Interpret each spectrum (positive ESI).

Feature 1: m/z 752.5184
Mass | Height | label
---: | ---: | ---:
67.0544 | 0.16 | C5H7+
81.0696 | 0.24 | C6H9+
83.0855 | 0.17 | C6H11+
91.0541 | 0.15 | C7H7+
95.0855 | 0.28 | C7H11+
109.1010 | 0.15 | C8H13+
121.1011 | 0.18 | C9H13+
184.0730 | 1.00 | 
325.2731 | 0.87 | C20H37O3+
611.5012 | 0.63 | 
Annotation?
Ion formula C42H75NO8P+; adduct and structure open. Likely class: Glycerophospholipids. (p = 0.98). Retention time: 16.4 min. Collision energy 27.5.

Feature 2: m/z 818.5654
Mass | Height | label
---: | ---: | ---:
86.0965 | 0.05 | C5H12N+
184.0731 | 1.00 | 
Best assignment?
Ion formula C45H82NNaO8P+; adduct and structure open. Likely class: Glycerophospholipids. Another ion of the same compound would help confirm this. (p = 0.93). Retention time: 16.4 min. Collision energy 27.5.

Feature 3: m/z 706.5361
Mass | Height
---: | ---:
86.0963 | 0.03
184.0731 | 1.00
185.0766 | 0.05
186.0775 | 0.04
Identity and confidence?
C38H77NO8P+; most likely C38H76NO8P as [M+H]+. No structure assigned. Likely class: Glycerophospholipids. (p = 0.97). Retention time: 16.4 min. Collision energy 27.5.

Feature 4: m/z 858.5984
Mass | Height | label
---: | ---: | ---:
86.0963 | 0.04 | C5H12N+
120.9658 | 0.02 | 
184.0731 | 1.00 | 
207.9979 | 0.11 | 
Identity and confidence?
phosphatidylcholine; PC 42:8; C50H84NO8P; [M+H]+. Only the total of carbons and double bonds is known. Retention time: 16.4 min. Collision energy 27.5.

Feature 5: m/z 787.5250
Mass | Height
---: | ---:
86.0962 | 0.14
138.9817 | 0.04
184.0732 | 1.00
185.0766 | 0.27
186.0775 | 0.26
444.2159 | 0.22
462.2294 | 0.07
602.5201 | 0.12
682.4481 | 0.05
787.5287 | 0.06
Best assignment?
Not annotated. Retention time: 16.4 min. Collision energy 27.5.

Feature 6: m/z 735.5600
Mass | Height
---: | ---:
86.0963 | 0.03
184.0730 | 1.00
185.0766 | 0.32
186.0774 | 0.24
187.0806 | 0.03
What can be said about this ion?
No confident match or formula. Retention time: 16.5 min. Collision energy 27.5.

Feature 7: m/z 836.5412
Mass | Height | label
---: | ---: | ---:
57.0702 | 0.27 | C4H9+
67.0544 | 0.22 | C5H7+
71.0855 | 0.28 | C5H11+
81.0698 | 0.29 | C6H9+
85.1011 | 0.22 | C6H13+
91.0541 | 0.24 | C7H7+
93.0698 | 0.22 | C7H9+
95.0854 | 0.35 | C7H11+
131.0853 | 0.22 | C10H11+
651.5333 | 1.00 | 
Best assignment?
PS 40:6, C46H78NO10P, [M+H]+; phosphatidylserine by its class-specific fragments. Retention time: 16.5 min. Collision energy 27.5.

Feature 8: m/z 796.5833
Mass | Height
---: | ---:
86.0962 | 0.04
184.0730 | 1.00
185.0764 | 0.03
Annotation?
C45H83NO8P+; most likely C45H82NO8P as [M+H]+. No structure assigned. Likely class: Glycerophospholipids. (p = 1.00). Retention time: 16.5 min. Collision energy 27.5.

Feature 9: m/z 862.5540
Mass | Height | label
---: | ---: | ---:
67.0544 | 0.29 | C5H7+
79.0542 | 0.21 | C6H7+
81.0699 | 0.29 | C6H9+
91.0542 | 0.21 | C7H7+
93.0698 | 0.24 | C7H9+
95.0854 | 0.31 | C7H11+
184.0732 | 1.00 | 
186.0783 | 0.24 | 
264.2680 | 0.82 | C18H34N+
677.5460 | 0.81 | 
What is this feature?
Fragments are those of a phosphatidylserine. Mass fits PS 42:7, C48H80NO10P, as [M+H]+. Retention time: 16.5 min. Collision energy 27.5.

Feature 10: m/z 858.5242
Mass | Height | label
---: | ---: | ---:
86.0963 | 0.05 | C5H12N+
120.9660 | 0.06 | 
184.0731 | 1.00 | 
207.9978 | 0.22 | C3H8NNaO6P+
673.5170 | 0.04 | 
Identity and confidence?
Ion formula C46H78NNaO10P+; adduct and structure open. Likely class: Glycerophospholipids. (p = 0.94). Retention time: 16.5 min. Collision energy 27.5.

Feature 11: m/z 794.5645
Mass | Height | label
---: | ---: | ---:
86.0962 | 0.06 | C5H12N+
184.0730 | 1.00 | 
185.0766 | 0.03 | 
Annotation?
Ion formula C45H81NO8P+; adduct and structure open. Likely class: Glycerophospholipids. (p = 1.00). Retention time: 16.5 min. Collision energy 27.5.

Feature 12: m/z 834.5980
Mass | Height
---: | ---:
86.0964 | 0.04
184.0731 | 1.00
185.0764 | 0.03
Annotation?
[M+H]+ of PC 40:6, C48H84NO8P. (p = 0.98). Retention time: 16.6 min. Collision energy 27.5.

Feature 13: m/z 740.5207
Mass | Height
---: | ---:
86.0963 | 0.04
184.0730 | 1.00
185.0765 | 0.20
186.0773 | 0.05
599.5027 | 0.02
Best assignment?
C41H75NO8P+; most likely C41H74NO8P as [M+H]+. No structure assigned. Likely class: Glycerophospholipids. (p = 0.93). Retention time: 16.6 min. Collision energy 27.5.

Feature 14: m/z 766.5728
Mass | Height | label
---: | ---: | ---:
81.0698 | 0.03 | 
86.0962 | 0.04 | 
95.0854 | 0.03 | 
184.0730 | 1.00 | 
625.5154 | 0.08 | C34H74O7P+
Which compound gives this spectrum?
ether phosphatidylcholine; PC O-36:5; C44H80NO7P; [M+H]+. Sum composition; the individual chains are not resolved. Retention time: 16.6 min. Collision energy 27.5.

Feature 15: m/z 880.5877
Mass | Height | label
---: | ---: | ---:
69.0700 | 0.10 | C5H9+
81.0698 | 0.10 | C6H9+
83.0855 | 0.10 | C6H11+
95.0854 | 0.13 | C7H11+
97.1012 | 0.09 | C7H13+
109.1010 | 0.07 | C8H13+
121.1009 | 0.11 | C9H13+
135.1166 | 0.07 | C10H15+
265.2523 | 0.16 | C18H33O+
603.5334 | 1.00 | C39H71O4+
Identity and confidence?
phosphatidylinositol; PI 36:2; C45H83O13P; [M+NH4]+. Retention time: 16.6 min. Collision energy 27.5.

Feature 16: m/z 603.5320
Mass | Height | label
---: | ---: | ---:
67.0544 | 0.54 | C5H7+
69.0699 | 0.81 | C5H9+
81.0698 | 0.84 | C6H9+
83.0854 | 0.73 | C6H11+
95.0854 | 1.00 | C7H11+
97.1011 | 0.54 | C7H13+
109.1011 | 0.63 | C8H13+
121.1010 | 0.65 | C9H13+
155.0100 | 0.77 | 
603.5336 | 0.77 | C39H71O4+ precursor
Best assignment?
C39H71O4+; most likely C39H72O5 as [M+H-H2O]+. No structure assigned. Likely class: Glycerolipids. (p = 0.91). Retention time: 16.6 min. Collision energy 27.5.

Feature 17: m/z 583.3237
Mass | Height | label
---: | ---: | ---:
57.0702 | 0.08 | C4H9+
71.0855 | 0.12 | C5H11+
83.0853 | 0.06 | C6H11+
85.1011 | 0.09 | C6H13+
95.0854 | 0.12 | C7H11+
97.1011 | 0.07 | C7H13+
98.9840 | 0.10 | H4O4P+
109.1009 | 0.07 | C8H13+
155.0101 | 1.00 | C3H8O5P+
341.3042 | 0.58 | C21H41O3+
Identity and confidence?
[M+H-H2O]+ of LPI 18:0, C27H53O12P. (p = 0.90). Retention time: 16.6 min. Collision energy 27.5.

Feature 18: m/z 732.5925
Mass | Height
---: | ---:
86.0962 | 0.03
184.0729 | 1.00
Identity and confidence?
C41H83NO7P+; most likely C41H82NO7P as [M+H]+. No structure assigned. Likely class: Glycerophospholipids. (p = 0.99). Retention time: 16.6 min. Collision energy 27.5.

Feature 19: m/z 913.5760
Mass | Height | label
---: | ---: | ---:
57.0702 | 0.33 | C4H9+
67.0543 | 0.25 | C5H7+
71.0855 | 0.37 | C5H11+
81.0699 | 0.37 | C6H9+
85.1011 | 0.28 | C6H13+
95.0854 | 0.45 | C7H11+
109.1009 | 0.25 | C8H13+
131.0854 | 0.25 | C10H11+
341.3046 | 0.35 | C21H41O3+
653.5491 | 1.00 | 
What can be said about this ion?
[M+H]+ of PI 40:5, C49H85O13P. (p = 0.96). Retention time: 16.7 min. Collision energy 27.5.

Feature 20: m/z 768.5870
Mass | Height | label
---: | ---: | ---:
67.0543 | 0.03 | 
81.0698 | 0.04 | C6H9+
86.0963 | 0.03 | 
95.0854 | 0.04 | C7H11+
184.0730 | 1.00 | 
185.0761 | 0.03 | 
339.2884 | 0.03 | 
625.5154 | 0.05 | C34H74O7P+
626.5151 | 0.03 | 
627.5196 | 0.10 | 
Annotation?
Level 3: PC O-36:4 | C44H82NO7P | [M+H]+. Sum composition; the individual chains are not resolved. Retention time: 16.7 min. Collision energy 27.5.

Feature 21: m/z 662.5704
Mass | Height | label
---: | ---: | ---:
57.0702 | 0.15 | 
81.0699 | 0.09 | 
95.0855 | 0.07 | C7H11+
119.0856 | 0.15 | C9H11+
203.1795 | 0.20 | C15H23+
269.2261 | 0.17 | C20H29+
287.2358 | 0.15 | C20H31O+
341.3038 | 1.00 | C21H41O3+
361.2757 | 0.07 | 
412.7718 | 0.06 | 
What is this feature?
Tentative: DG 18:0_20:4 (C41H72O5, [M+NH4]+). Double-bond positions are not determined. Belongs to diacylglycerol. Retention time: 16.7 min. Collision energy 27.5.

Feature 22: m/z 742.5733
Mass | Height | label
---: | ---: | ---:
81.0697 | 0.03 | 
86.0962 | 0.03 | 
184.0730 | 1.00 | 
185.0770 | 0.08 | 
186.0773 | 0.08 | 
250.2530 | 0.07 | C17H32N+
264.2676 | 0.06 | C18H34N+
313.2735 | 0.06 | C19H37O3+
599.4980 | 0.05 | 
601.5085 | 0.08 | 
Which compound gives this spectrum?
[M+H]+ of PC O-34:3, C42H80NO7P (rule-based lipid annotation). Only the total of carbons and double bonds is known. Retention time: 16.7 min. Collision energy 27.5.

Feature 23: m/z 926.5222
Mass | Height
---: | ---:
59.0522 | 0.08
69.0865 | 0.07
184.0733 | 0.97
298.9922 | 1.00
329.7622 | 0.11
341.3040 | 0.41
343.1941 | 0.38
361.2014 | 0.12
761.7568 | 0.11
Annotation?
Unknown. Retention time: 16.7 min. Collision energy 27.5.

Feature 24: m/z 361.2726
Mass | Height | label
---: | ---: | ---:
67.0544 | 0.77 | 
81.0697 | 0.76 | C6H9+
91.0542 | 0.65 | C7H7+
93.0698 | 0.70 | C7H9+
95.0854 | 0.81 | C7H11+
105.0698 | 0.56 | C8H9+
119.0853 | 0.68 | C9H11+
121.1009 | 0.51 | C9H13+
129.0542 | 0.55 | C6H9O3+
361.2722 | 1.00 | C23H37O3+ precursor
Annotation?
[M+H]+ of C23H36O3. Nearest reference: *OCC1CO1 with * = one 20:4 acyl chain; the fit is partial. Retention time: 16.7 min. Collision energy 27.5.

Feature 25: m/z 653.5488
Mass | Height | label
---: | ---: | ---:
57.0702 | 0.88 | C4H9+
67.0543 | 0.71 | C5H7+
71.0855 | 0.88 | C5H11+
81.0698 | 0.93 | C6H9+
85.1011 | 0.59 | C6H13+
91.0541 | 0.58 | C7H7+
93.0698 | 0.53 | C7H9+
95.0854 | 1.00 | C7H11+
109.1011 | 0.59 | C8H13+
653.5485 | 0.62 | C43H73O4+ precursor
Best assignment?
Ion formula C43H73O4+; adduct and structure open. Likely class: Glycerolipids. (p = 0.91). Retention time: 16.8 min. Collision energy 27.5.

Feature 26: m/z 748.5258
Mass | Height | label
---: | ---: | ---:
67.0543 | 0.45 | C5H7+
81.0698 | 0.49 | C6H9+
91.0541 | 0.38 | C7H7+
93.0698 | 0.37 | C7H9+
95.0854 | 0.56 | C7H11+
119.0853 | 0.47 | C9H11+
184.0730 | 0.90 | 
203.1791 | 0.35 | C15H23+
361.2727 | 1.00 | C23H37O3+
388.2597 | 0.57 | C20H39NO4P+
Which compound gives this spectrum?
Ion formula C43H75NO7P+; adduct and structure open. Likely class: Glycerophospholipids. (p = 0.99). Retention time: 16.8 min. Collision energy 27.5.

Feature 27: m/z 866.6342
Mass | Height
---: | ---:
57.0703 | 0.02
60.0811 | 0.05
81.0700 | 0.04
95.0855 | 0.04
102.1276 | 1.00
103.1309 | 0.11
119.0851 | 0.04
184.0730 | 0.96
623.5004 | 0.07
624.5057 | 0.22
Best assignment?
Unassigned. Retention time: 16.8 min. Collision energy 27.5.

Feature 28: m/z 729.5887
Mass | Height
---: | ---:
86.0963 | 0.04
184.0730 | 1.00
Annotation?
[M+H]+ of SM 36:2;O2, C41H81N2O6P. (p = 0.97). Retention time: 16.8 min. Collision energy 27.5.

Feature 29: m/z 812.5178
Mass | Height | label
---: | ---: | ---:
86.0963 | 0.06 | C5H12N+
120.9659 | 0.03 | 
164.0079 | 0.04 | C2H8NNaO4P+
184.0731 | 1.00 | 
185.0766 | 0.36 | 
186.0774 | 0.31 | 
187.0807 | 0.06 | 
671.4999 | 0.05 | C43H68NaO4+
What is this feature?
Ion formula C45H76NNaO8P+; adduct and structure open. Likely class: Glycerophospholipids. Another ion of the same compound would help confirm this. (p = 0.96). Retention time: 16.8 min. Collision energy 27.5.

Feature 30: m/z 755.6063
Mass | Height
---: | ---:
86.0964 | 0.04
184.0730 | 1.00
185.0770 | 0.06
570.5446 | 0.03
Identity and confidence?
Fragments are those of a sphingomyelin. Mass fits SM 38:3;O2, C43H83N2O6P, as [M+H]+. Retention time: 16.9 min. Collision energy 27.5.

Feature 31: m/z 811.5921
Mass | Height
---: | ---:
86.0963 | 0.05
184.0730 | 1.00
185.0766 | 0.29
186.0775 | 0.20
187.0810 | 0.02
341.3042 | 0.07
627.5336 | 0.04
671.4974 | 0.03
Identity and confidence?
Unassigned. Retention time: 16.9 min. Collision energy 27.5.

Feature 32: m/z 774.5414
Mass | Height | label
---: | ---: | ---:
67.0544 | 0.27 | C5H7+
81.0698 | 0.29 | C6H9+
91.0541 | 0.16 | C7H7+
93.0698 | 0.23 | C7H9+
95.0854 | 0.33 | C7H11+
105.0697 | 0.15 | C8H9+
107.0854 | 0.18 | C8H11+
131.0851 | 0.15 | C10H11+
387.2882 | 1.00 | C25H39O3+
388.2580 | 0.27 | 
Best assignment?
Ion formula C45H77NO7P+; adduct and structure open. Likely class: Glycerophospholipids. (p = 1.00). Retention time: 16.9 min. Collision energy 27.5.

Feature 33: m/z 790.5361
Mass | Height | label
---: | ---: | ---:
67.0544 | 0.04 | 
79.0541 | 0.03 | 
81.0698 | 0.05 | C6H9+
86.0962 | 0.05 | C5H12N+
91.0540 | 0.03 | 
93.0698 | 0.03 | 
95.0854 | 0.05 | C7H11+
121.1010 | 0.03 | 
184.0730 | 1.00 | 
649.5182 | 0.12 | C43H69O4+
What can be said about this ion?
Ion formula C45H77NO8P+; adduct and structure open. Likely class: Glycerophospholipids. (p = 1.00). Retention time: 16.9 min. Collision energy 27.5.

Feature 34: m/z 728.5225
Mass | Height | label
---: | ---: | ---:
81.0699 | 0.03 | 
86.0963 | 0.03 | 
95.0857 | 0.03 | 
184.0730 | 1.00 | 
587.5023 | 0.15 | C38H67O4+
Which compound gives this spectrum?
Ion formula C40H75NO8P+; adduct and structure open. Likely class: Glycerophospholipids. (p = 0.95). Retention time: 16.9 min. Collision energy 27.5.

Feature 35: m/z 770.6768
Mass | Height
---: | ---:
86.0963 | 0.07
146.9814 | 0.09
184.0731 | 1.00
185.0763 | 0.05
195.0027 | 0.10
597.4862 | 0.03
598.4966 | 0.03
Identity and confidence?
Unknown. Retention time: 16.9 min. Collision energy 27.5.

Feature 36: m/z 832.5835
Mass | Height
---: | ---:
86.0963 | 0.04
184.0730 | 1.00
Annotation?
C48H83NO8P+; most likely C48H82NO8P as [M+H]+. No structure assigned. Likely class: Glycerophospholipids. (p = 1.00). Retention time: 17.0 min. Collision energy 27.5.

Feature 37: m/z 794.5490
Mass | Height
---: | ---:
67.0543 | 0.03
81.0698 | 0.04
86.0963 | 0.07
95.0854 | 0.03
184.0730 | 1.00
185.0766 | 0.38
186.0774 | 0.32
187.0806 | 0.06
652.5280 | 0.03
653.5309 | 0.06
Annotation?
Not annotated. Retention time: 17.0 min. Collision energy 27.5.

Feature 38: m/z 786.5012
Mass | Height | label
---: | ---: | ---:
86.0963 | 0.04 | C5H12N+
184.0730 | 1.00 | 
185.0764 | 0.20 | 
186.0773 | 0.06 | 
What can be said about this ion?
Ion formula C43H74NNaO8P+; adduct and structure open. Likely class: Glycerophospholipids. Another ion of the same compound would help confirm this. (p = 0.92). Retention time: 17.0 min. Collision energy 27.5.

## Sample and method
Mass spectrometer: Thermo Q Exactive Orbitrap
Study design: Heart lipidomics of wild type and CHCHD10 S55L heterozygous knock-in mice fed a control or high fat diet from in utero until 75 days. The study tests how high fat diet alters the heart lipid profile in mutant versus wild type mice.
Method: positive mode
Run type: pooled QC
This injection: sample source: Heart; material: Heart; genotype: CHCHD10 S55L Het
Data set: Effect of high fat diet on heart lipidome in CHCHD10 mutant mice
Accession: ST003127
